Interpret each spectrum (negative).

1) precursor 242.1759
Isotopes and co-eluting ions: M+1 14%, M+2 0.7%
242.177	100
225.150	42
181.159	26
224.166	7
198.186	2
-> Ion C13H24NO3-, likely [M-H]- of C13H25NO3; structure open. Observed at 0.6 min. Collision energy 40.
Chance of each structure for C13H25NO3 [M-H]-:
  17% 13-amino-13-oxotridecanoic acid, NC(=O)CCCCCCCCCCCC(=O)O (in silico)
  83% something else
Assigned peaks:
  181.159 = C12H21O- (CH3NO2 lost)
  198.186 = C12H24NO- (CO2 lost)
  224.166 = C13H22NO2- (H2O lost)
  225.150 = C13H21O3- (NH3 lost)
  242.177 = C13H24NO3- (precursor)

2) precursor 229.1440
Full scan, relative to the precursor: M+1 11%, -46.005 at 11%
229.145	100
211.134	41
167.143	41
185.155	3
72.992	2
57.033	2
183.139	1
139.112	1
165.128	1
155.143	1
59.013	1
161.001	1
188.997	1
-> Level 2: Dodecanedioic acid | C12H22O4 | [M-H]- | O=C(O)CCCCCCCCCCC(=O)O In shorthand, FA 12:1;O2. Chain isomers are possible. Observed at 0.7 min. Collision energy 40.
Assigned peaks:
  139.112 = C9H15O- (C3H6O3 lost)
  165.128 = C11H17O- (CH2O2 + H2O lost)
  167.143 = C11H19O- (CH2O3 lost)
  185.155 = C11H21O2- (CO2 lost)
  211.134 = C12H19O3- (H2O lost)
  229.145 = C12H21O4- (precursor)

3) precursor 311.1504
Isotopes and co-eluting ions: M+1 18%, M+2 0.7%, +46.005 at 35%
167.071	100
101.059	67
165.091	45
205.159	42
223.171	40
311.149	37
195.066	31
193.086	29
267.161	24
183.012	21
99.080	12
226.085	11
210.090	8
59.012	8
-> Ion C16H23O6-, likely [M-H]- of C16H24O6; structure open. Observed at 0.7 min. Collision energy 40.
Assigned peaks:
  165.091 = C10H13O2- (C6H10O4 lost)
  167.071 = C9H11O3- (C7H12O3 lost)
  193.086 = C11H13O3- (C5H10O3 lost)
  195.066 = C10H11O4- (C6H12O2 lost)
  205.159 = C14H21O- (C2H2O5 lost)
  223.171 = C14H23O2- (C2O4 lost)
  226.085 = C11H14O5-•
  267.161 = C15H23O4- (CO2 lost)
  311.149 = C16H23O6- (precursor)

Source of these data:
Sample origin: Mus musculus
Instrument: Thermo Q Exactive Plus Orbitrap
Preparation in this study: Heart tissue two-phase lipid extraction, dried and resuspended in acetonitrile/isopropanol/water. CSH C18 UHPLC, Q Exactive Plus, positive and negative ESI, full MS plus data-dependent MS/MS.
Treatment: sham surgery (control)
Material: heart
Method: negative ion mode, reversed phase C18
Time: 8 weeks post-surgery
Genotype: Fgf21 floxed control (wild type)
Title: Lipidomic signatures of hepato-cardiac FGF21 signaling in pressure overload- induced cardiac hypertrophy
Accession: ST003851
